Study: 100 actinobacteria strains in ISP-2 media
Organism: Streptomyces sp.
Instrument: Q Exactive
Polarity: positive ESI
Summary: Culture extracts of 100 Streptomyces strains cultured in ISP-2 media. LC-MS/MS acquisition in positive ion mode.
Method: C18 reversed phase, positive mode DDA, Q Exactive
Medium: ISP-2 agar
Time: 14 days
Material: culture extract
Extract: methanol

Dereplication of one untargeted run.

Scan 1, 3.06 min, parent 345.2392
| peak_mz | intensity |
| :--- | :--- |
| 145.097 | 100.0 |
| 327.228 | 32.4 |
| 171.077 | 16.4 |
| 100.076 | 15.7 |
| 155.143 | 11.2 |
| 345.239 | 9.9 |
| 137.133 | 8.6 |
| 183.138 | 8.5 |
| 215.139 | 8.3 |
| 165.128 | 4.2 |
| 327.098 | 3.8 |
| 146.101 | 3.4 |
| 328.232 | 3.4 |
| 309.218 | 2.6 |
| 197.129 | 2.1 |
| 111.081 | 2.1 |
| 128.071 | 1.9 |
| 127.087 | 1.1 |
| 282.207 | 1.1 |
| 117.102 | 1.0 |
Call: Ion C17H33N2O5+, likely [M+H]+ of C17H32N2O5; structure open. Likely class: Carboxylic acids and derivatives.
Annotated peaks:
345.239 = precursor
327.228 = C17H31N2O4+ (H2O lost)
215.139 = C10H19N2O3+
183.138 = C11H19O2+
171.077 = C7H11N2O3+
165.128 = C11H17O+
155.143 = C10H19O+
145.097 = C6H13N2O2+
137.133 = C10H17+
100.076 = C5H10NO+

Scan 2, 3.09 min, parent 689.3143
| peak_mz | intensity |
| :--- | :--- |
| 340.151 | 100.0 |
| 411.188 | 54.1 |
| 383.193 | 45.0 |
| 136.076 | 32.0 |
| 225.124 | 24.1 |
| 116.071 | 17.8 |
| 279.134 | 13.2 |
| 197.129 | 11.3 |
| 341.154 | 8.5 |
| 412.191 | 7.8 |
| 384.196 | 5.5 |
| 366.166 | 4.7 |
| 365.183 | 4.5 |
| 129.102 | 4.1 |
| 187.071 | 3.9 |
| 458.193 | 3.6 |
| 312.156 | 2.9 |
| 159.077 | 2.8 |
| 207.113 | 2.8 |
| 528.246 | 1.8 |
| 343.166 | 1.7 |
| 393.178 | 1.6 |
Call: Ion C32H45N6O11+, likely [M+H]+ of C32H44N6O11; structure open. Likely class: Polypeptides.
Annotated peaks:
366.166 = C17H24N3O6+
340.151 = C15H22N3O6+
225.124 = C11H17N2O3+
197.129 = C10H17N2O2+
136.076 = C8H10NO+
129.102 = C6H13N2O+
116.071 = C5H10NO2+

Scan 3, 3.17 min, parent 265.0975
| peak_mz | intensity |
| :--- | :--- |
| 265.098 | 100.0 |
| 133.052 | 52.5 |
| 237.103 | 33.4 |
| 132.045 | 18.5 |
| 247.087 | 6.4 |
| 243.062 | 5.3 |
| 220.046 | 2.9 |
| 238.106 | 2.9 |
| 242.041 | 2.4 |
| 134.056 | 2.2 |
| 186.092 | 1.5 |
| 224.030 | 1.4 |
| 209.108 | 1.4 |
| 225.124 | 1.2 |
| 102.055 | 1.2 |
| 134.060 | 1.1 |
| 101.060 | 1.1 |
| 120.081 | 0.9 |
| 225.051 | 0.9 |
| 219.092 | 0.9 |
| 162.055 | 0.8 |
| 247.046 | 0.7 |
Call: The ion is C16H13N2O2+. Likely class: Indoles and derivatives.
Annotated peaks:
265.098 = precursor
247.087 = C16H11N2O+ (H2O lost)
237.103 = C15H13N2O+ (CO lost)
133.052 = C8H7NO+•
132.045 = C8H6NO+

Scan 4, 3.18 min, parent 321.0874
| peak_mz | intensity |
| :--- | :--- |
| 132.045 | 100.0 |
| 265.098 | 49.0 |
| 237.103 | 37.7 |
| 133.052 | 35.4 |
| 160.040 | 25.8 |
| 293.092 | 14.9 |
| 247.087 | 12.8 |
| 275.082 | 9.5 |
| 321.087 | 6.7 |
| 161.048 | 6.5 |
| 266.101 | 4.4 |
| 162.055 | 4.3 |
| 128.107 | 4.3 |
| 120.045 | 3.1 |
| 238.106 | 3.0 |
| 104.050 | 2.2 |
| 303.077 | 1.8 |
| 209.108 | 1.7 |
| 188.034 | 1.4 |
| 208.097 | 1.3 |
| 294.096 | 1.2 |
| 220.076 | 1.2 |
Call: The ion is C18H13N2O4+.
Annotated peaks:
321.087 = precursor
293.092 = C17H13N2O3+ (CO lost)
275.082 = C17H11N2O2+ (CH2O2 lost)
265.098 = C16H13N2O2+ (C2O2 lost)
247.087 = C16H11N2O+ (C2H2O3 lost)
237.103 = C15H13N2O+ (C3O3 lost)
162.055 = C9H8NO2+
160.040 = C9H6NO2+
133.052 = C8H7NO+•
132.045 = C8H6NO+

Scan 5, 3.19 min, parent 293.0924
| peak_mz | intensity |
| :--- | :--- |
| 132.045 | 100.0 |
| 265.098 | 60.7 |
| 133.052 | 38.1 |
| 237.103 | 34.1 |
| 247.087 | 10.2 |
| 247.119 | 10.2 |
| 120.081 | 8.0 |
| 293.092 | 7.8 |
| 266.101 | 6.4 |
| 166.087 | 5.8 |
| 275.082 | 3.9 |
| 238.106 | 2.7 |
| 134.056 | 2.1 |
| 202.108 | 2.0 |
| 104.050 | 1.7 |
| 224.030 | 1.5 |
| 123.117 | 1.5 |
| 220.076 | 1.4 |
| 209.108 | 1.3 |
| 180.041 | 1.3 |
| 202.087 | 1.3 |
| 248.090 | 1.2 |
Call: The ion is C17H13N2O3+.
Annotated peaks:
293.092 = precursor
265.098 = C16H13N2O2+ (CO lost)
247.087 = C16H11N2O+ (CH2O2 lost)
237.103 = C15H13N2O+ (C2O2 lost)
133.052 = C8H7NO+•
132.045 = C8H6NO+

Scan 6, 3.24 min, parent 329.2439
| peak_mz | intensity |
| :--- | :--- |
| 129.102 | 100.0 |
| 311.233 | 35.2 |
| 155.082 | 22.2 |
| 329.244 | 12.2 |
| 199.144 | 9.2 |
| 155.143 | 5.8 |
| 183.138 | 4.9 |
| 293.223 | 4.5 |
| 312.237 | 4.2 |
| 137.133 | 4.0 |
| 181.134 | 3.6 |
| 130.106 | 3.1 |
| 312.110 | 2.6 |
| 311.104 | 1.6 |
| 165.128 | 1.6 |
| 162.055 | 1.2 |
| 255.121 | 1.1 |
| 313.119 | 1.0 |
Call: Ion C17H33N2O4+, likely [M+H]+ of C17H32N2O4; structure open.
Annotated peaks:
329.244 = precursor
311.233 = C17H31N2O3+ (H2O lost)
293.223 = C17H29N2O2+ (2 H2O lost)
199.144 = C10H19N2O2+
183.138 = C11H19O2+
155.143 = C10H19O+
155.082 = C7H11N2O2+
129.102 = C6H13N2O+

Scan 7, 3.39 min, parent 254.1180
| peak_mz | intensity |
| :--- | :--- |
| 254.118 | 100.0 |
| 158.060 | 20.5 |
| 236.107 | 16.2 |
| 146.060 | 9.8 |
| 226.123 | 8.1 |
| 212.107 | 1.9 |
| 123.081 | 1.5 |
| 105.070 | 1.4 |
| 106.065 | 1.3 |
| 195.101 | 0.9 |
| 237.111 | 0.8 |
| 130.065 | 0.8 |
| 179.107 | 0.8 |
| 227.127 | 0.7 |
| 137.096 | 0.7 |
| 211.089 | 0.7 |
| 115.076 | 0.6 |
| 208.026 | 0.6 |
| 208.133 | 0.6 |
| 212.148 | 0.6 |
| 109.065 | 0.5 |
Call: The ion is C16H16NO2+.
Annotated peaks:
254.118 = precursor
236.107 = C16H14NO+ (H2O lost)
226.123 = C15H16NO+ (CO lost)
212.107 = C14H14NO+ (C2H2O lost)
158.060 = C10H8NO+ (C6H8O lost)
146.060 = C9H8NO+
123.081 = C8H11O+
106.065 = C7H8N+
105.070 = C8H9+

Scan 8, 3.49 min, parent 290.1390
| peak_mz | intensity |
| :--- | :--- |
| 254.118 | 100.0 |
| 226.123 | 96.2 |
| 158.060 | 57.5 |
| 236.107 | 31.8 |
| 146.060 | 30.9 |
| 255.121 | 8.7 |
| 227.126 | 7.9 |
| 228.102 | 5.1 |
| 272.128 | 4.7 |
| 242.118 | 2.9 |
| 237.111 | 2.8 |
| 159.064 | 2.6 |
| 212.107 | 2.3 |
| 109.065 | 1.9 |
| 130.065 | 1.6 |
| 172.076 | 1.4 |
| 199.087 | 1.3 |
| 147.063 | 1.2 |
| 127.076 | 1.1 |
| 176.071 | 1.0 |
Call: Ion C16H20NO4+, likely [M+H]+ of C16H19NO4; structure open.
Annotated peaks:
272.128 = C16H18NO3+ (H2O lost)
254.118 = C16H16NO2+ (2 H2O lost)
236.107 = C16H14NO+ (3 H2O lost)
228.102 = C14H14NO2+ (C2H6O2 lost)
226.123 = C15H16NO+ (CH2O2 + H2O lost)
158.060 = C10H8NO+
146.060 = C9H8NO+
